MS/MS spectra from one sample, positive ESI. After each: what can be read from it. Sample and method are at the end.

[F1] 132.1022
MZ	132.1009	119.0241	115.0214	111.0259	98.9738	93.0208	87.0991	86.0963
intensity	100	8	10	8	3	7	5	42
ann	C6H14NO2+ (precursor)	-	-	-	-	-	-	C5H12N+ (CH2O2 lost)
Result: Likely formula C6H13NO2 ([M+H]+, ion C6H14NO2+). Likely class: Carboxylic acids and derivatives. (p = 0.97). RT 6.8 min.
Ranked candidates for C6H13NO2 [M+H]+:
- Leucine, CC(C)CC(N)C(=O)O, p=0.35
- Isoleucine, CCC(C)C(N)C(=O)O, p=0.04
- other, p=0.61

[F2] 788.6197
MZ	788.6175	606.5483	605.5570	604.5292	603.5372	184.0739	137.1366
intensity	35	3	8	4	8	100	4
ann	C44H87NO8P+ (precursor)	-	C36H78O4P+	-	-	-	-
Result: PC 36:1, C44H86NO8P, [M+H]+; phosphatidylcholine by its class-specific fragments. RT 7.9 min.

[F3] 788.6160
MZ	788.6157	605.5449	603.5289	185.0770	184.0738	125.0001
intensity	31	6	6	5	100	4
ann	C44H87NO8P+ (precursor)	C39H73O4+	C39H71O4+	-	-	-
Result: PC 36:1, C44H86NO8P, [M+H]+; phosphatidylcholine by its class-specific fragments. RT 8.4 min.

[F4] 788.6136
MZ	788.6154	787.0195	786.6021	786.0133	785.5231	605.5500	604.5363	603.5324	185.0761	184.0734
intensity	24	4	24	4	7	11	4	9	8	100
ann	C44H87NO8P+ (precursor)	-	-	-	-	C39H73O4+	-	C39H71O4+	-	C5H15NO4P+
Result: Level 3: PC 36:1 | C44H86NO8P | [M+H]+. Sum composition; the individual chains are not resolved. RT 11.5 min.

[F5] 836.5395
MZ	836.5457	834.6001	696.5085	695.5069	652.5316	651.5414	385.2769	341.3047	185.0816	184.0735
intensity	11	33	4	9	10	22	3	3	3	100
ann	C46H79NO10P+ (precursor)	-	-	-	-	-	-	-	-	C5H15NO4P+
Result: Likely formula C46H78NO10P ([M+H]+, ion C46H79NO10P+). Likely class: Glycerophospholipids. (p = 0.93). RT 10.0 min.

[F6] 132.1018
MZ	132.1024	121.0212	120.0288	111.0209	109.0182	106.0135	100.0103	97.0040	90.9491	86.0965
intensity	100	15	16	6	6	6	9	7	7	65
ann	C6H14NO2+ (precursor)	-	-	-	-	-	-	-	-	C5H12N+ (CH2O2 lost)
Result: Likely formula C6H13NO2 ([M+H]+, ion C6H14NO2+). Likely class: Carboxylic acids and derivatives. (p = 0.93). RT 8.4 min.
Ranked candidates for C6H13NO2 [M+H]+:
- Leucine, CC(C)CC(N)C(=O)O, p=0.08
- Isoleucine, CCC(C)C(N)C(=O)O, p=0.04
- other, p=0.88

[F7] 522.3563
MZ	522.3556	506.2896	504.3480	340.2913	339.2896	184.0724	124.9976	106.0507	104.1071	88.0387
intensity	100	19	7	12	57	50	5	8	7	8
ann	C26H53NO7P+ (precursor)	-	-	-	C21H39O3+	C5H15NO4P+	-	C3H8NO3+	C5H14NO+	C3H6NO2+
Result: Lipid: LPC 18:1 (C26H52NO7P, [M+H]+). RT 4.7 min.

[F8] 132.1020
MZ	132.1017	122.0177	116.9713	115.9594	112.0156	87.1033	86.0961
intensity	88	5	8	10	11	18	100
ann	C6H14NO2+ (precursor)	-	-	-	-	-	C5H12N+ (CH2O2 lost)
Result: Likely formula C6H13NO2 ([M+H]+, ion C6H14NO2+). Likely class: Carboxylic acids and derivatives. (p = 0.97). RT 5.6 min.
Ranked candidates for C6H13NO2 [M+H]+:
- Leucine, CC(C)CC(N)C(=O)O, p=0.29
- Isoleucine, CCC(C)C(N)C(=O)O, p=0.09
- other, p=0.62

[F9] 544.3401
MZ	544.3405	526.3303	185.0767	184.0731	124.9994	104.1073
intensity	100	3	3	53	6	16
ann	C28H51NO7P+ (precursor)	C28H49NO6P+ (H2O lost)	-	C5H15NO4P+	C2H6O4P+	C5H14NO+
Result: Level 3: LPC 20:4 | C28H50NO7P | [M+H]+. The chain is known only by its carbons and double bonds. RT 4.1 min.

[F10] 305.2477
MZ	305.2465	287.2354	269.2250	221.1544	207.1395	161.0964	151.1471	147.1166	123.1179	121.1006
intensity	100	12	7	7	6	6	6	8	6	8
ann	C20H33O2+ (precursor)	C20H31O+ (H2O lost)	C20H29+ (2 H2O lost)	C14H21O2+ (C6H12 lost)	-	C11H13O+	C11H19+	C11H15+	-	C9H13+
Result: Ion formula C20H33O2+; adduct and structure open. (p = 1.00). RT 7.0 min.

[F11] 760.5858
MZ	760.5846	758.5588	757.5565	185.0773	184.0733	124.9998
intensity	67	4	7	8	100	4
ann	C42H83NO8P+ (precursor)	-	-	-	C5H15NO4P+	C2H6O4P+
Result: Level 3: PC 34:1 | C42H82NO8P | [M+H]+. RT 10.6 min.

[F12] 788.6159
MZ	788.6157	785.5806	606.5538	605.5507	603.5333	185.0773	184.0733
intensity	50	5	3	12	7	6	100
ann	C44H87NO8P+ (precursor)	-	-	C39H73O4+	C39H71O4+	-	C5H15NO4P+
Result: Lipid: PC 36:1 (C44H86NO8P, [M+H]+). RT 10.0 min.

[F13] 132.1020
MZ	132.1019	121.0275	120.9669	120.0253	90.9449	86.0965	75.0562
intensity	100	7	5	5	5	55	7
ann	C6H14NO2+ (precursor)	-	-	-	-	C5H12N+ (CH2O2 lost)	-
Result: Likely formula C6H13NO2 ([M+H]+, ion C6H14NO2+). Likely class: Carboxylic acids and derivatives. (p = 0.99). RT 6.7 min.
Ranked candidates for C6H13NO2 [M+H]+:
- Isoleucine, CCC(C)C(N)C(=O)O, p=0.19
- Leucine, CC(C)CC(N)C(=O)O, p=0.05
- other, p=0.76

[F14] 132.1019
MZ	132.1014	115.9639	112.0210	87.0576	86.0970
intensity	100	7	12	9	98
ann	C6H14NO2+ (precursor)	-	-	-	C5H12N+ (CH2O2 lost)
Result: Likely formula C6H13NO2 ([M+H]+, ion C6H14NO2+). Likely class: Carboxylic acids and derivatives. (p = 0.98). RT 12.3 min.
Ranked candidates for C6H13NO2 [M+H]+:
- Isoleucine, CCC(C)C(N)C(=O)O, p=0.30
- Leucine, CC(C)CC(N)C(=O)O, p=0.05
- other, p=0.65

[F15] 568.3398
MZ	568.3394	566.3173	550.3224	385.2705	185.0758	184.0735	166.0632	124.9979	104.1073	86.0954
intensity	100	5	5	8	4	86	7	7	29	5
ann	C30H51NO7P+ (precursor)	-	-	-	-	C5H15NO4P+	C5H13NO3P+	-	C5H14NO+	C5H12N+
Result: Lipid: LPC 22:6 (C30H50NO7P, [M+H]+). Double-bond position and branching are not determined. RT 4.1 min.

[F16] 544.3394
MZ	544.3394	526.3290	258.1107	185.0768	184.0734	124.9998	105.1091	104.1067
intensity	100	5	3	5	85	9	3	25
ann	C28H51NO7P+ (precursor)	C28H49NO6P+ (H2O lost)	-	-	C5H15NO4P+	C2H6O4P+	-	C5H14NO+
Result: Lipid: LPC 20:4 (C28H50NO7P, [M+H]+). RT 4.1 min.

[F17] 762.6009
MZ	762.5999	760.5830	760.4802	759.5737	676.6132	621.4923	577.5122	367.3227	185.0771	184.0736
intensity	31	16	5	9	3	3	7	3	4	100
ann	C42H85NO8P+ (precursor)	-	-	-	-	-	-	-	-	C5H15NO4P+
Result: PC 34:0, C42H84NO8P, [M+H]+; phosphatidylcholine by its class-specific fragments. Sum composition; the individual chains are not resolved. RT 10.3 min.

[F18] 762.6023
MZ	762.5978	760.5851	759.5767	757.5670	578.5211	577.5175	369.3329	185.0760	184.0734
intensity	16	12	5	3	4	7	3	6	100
ann	C42H85NO8P+ (precursor)	-	-	-	C33H73NO4P+	C37H69O4+	-	-	C5H15NO4P+
Result: phosphatidylcholine; PC 34:0; C42H84NO8P; [M+H]+. RT 10.3 min.

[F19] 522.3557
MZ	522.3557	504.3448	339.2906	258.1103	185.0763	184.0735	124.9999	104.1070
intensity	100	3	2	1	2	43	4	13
ann	C26H53NO7P+ (precursor)	C26H51NO6P+ (H2O lost)	-	-	-	C5H15NO4P+	C2H6O4P+	C5H14NO+
Result: Level 3: LPC 18:1 | C26H52NO7P | [M+H]+. Double-bond position and branching are not determined. RT 4.6 min.

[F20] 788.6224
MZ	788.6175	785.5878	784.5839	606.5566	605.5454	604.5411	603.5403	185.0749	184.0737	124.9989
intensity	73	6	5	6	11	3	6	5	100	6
ann	C44H87NO8P+ (precursor)	-	-	-	C39H73O4+	-	-	-	C5H15NO4P+	C2H6O4P+
Result: Likely formula C44H86NO8P ([M+H]+, ion C44H87NO8P+). (p = 0.93). RT 8.9 min.

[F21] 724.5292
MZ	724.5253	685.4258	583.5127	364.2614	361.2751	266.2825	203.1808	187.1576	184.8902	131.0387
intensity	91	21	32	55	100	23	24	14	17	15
ann	C41H75NO7P+ (precursor)	-	-	-	-	C18H36N+	-	-	-	-
Result: Ion formula C41H75NO7P+; adduct and structure open. Likely class: Glycerophospholipids. (p = 0.99). RT 11.7 min.

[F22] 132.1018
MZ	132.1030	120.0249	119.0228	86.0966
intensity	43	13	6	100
ann	C6H14NO2+ (precursor)	-	-	C5H12N+ (CH2O2 lost)
Result: Likely formula C6H13NO2 ([M+H]+, ion C6H14NO2+). Likely class: Carboxylic acids and derivatives. (p = 0.97). RT 6.5 min.
Ranked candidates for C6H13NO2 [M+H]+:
- Isoleucine, CCC(C)C(N)C(=O)O, p=0.30
- Leucine, CC(C)CC(N)C(=O)O, p=0.04
- other, p=0.66

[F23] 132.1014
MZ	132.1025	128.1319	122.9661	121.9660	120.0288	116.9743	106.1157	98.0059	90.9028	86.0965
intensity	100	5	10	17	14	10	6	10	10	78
ann	C6H14NO2+ (precursor)	-	-	-	-	-	-	-	-	C5H12N+ (CH2O2 lost)
Result: Likely formula C6H13NO2 ([M+H]+, ion C6H14NO2+). Likely class: Carboxylic acids and derivatives. (p = 0.98). RT 13.4 min.
Ranked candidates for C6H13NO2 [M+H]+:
- Isoleucine, CCC(C)C(N)C(=O)O, p=0.18
- Leucine, CC(C)CC(N)C(=O)O, p=0.05
- other, p=0.77

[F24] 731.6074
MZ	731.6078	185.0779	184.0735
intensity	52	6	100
ann	C41H84N2O6P+ (precursor)	-	C5H15NO4P+
Result: Lipid: SM 36:1;O2 (C41H83N2O6P, [M+H]+). RT 9.2 min.

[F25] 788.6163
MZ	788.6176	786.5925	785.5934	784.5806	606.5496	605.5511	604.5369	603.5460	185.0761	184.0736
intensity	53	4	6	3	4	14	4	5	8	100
ann	C44H87NO8P+ (precursor)	-	-	-	-	-	-	-	-	C5H15NO4P+
Result: PC 36:1, C44H86NO8P, [M+H]+; phosphatidylcholine by its class-specific fragments. RT 9.5 min.

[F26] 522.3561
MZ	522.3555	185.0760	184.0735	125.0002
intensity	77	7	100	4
ann	C26H53NO7P+ (precursor)	-	C5H15NO4P+	C2H6O4P+
Result: Ion formula C26H53NO7P+; adduct and structure open. Likely class: Glycerophospholipids. (p = 1.00). RT 4.4 min.

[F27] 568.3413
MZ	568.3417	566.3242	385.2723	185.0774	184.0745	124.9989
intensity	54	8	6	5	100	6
ann	C30H51NO7P+ (precursor)	-	-	-	C12H10NO+	C2H6O4P+
Result: Ion formula C30H51NO7P+; adduct and structure open. Likely class: Glycerophospholipids. (p = 0.99). RT 4.0 min.

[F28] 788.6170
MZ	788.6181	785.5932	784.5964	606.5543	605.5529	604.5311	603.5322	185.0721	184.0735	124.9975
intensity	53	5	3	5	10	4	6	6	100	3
ann	C44H87NO8P+ (precursor)	-	-	C35H77NO4P+	-	C38H70NO4+	C39H71O4+	-	C5H15NO4P+	-
Result: Level 3: PC 36:1 | C44H86NO8P | [M+H]+. RT 10.0 min.

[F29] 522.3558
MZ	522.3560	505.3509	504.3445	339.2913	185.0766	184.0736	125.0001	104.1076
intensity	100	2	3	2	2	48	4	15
ann	C26H53NO7P+ (precursor)	-	C26H51NO6P+ (H2O lost)	-	-	C5H15NO4P+	C2H6O4P+	C5H14NO+
Result: lysophosphatidylcholine; LPC 18:1; C26H52NO7P; [M+H]+. Double-bond position and branching are not determined. RT 4.6 min.

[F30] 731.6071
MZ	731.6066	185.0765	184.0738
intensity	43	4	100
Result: [M+H]+ of SM 36:1;O2, C41H83N2O6P (rule-based lipid annotation). RT 9.2 min.

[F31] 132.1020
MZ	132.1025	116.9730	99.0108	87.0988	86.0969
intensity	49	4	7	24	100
ann	C6H14NO2+ (precursor)	-	-	-	C5H12N+ (CH2O2 lost)
Result: Likely formula C6H13NO2 ([M+H]+, ion C6H14NO2+). Likely class: Carboxylic acids and derivatives. (p = 0.97). RT 12.8 min.
Ranked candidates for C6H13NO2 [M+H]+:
- Leucine, CC(C)CC(N)C(=O)O, p=0.30
- other, p=0.70

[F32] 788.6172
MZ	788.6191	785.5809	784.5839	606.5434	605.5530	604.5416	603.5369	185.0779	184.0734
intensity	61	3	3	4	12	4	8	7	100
ann	C44H87NO8P+ (precursor)	-	-	C38H72NO4+	-	-	-	-	C5H15NO4P+
Result: Level 3: PC 36:1 | C44H86NO8P | [M+H]+. RT 8.9 min.

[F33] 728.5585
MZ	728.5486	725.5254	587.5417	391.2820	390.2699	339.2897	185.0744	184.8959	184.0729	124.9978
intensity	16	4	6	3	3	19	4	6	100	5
ann	C41H79NO7P+ (precursor)	-	C39H71O3+	-	-	C21H39O3+	-	-	C5H15NO4P+	-
Result: Ion formula C41H79NO7P+; adduct and structure open. (p = 0.98). RT 10.1 min.

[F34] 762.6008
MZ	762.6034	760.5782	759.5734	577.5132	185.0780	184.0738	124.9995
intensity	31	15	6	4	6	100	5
ann	C42H85NO8P+ (precursor)	-	-	-	-	-	C2H6O4P+
Result: PC 34:0, C42H84NO8P, [M+H]+; phosphatidylcholine by its class-specific fragments. RT 9.8 min.

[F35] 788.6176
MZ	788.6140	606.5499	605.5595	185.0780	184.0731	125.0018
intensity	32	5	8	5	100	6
ann	C44H87NO8P+ (precursor)	-	-	-	C5H15NO4P+	-
Result: phosphatidylcholine; PC 36:1; C44H86NO8P; [M+H]+. RT 8.3 min.

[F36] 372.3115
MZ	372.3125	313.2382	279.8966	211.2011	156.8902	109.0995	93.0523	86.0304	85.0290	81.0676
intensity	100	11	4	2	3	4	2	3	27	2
ann	C21H42NO4+ (precursor)	C18H33O4+ (C3H9N lost)	-	-	-	-	-	-	C4H5O2+	-
Result: Ion formula C21H42NO4+; adduct and structure open. Likely class: Fatty Acyls. (p = 0.99). RT 3.9 min.

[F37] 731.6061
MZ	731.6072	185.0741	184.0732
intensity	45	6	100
ann	C41H84N2O6P+ (precursor)	-	C5H15NO4P+
Result: SM 36:1;O2, C41H83N2O6P, [M+H]+; sphingomyelin by its class-specific fragments. RT 9.8 min.

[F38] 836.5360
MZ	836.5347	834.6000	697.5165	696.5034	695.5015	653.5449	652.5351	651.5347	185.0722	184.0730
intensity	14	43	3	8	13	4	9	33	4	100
ann	C46H79NO10P+ (precursor)	-	-	-	-	-	-	-	-	C5H15NO4P+
Result: Likely formula C46H78NO10P ([M+H]+, ion C46H79NO10P+). (p = 0.93). RT 9.9 min.

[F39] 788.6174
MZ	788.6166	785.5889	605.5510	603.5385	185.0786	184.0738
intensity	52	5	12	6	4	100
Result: Lipid: PC 36:1 (C44H86NO8P, [M+H]+). Only the total of carbons and double bonds is known. RT 9.5 min.

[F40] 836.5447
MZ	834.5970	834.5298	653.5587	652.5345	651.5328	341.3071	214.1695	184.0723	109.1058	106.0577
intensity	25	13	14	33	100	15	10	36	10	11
ann	-	-	-	-	-	C24H39N+•	-	-	-	-
Result: [M+H]+ of PS 40:6, C46H78NO10P (rule-based lipid annotation). Sum composition; the individual chains are not resolved. RT 9.6 min.

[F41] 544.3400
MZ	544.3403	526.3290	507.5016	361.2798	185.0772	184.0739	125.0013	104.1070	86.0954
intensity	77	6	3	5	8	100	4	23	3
ann	C28H51NO7P+ (precursor)	C28H49NO6P+ (H2O lost)	-	-	-	-	-	C5H14NO+	-
Result: Level 3: LPC 20:4 | C28H50NO7P | [M+H]+. RT 4.1 min.

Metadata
Sample origin: Mus musculus
Mass spectrometer: Bruker impact HD (Q-TOF)
Study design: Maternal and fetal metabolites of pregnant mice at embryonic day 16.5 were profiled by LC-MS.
Run details: time: embryonic day 16.5
Title: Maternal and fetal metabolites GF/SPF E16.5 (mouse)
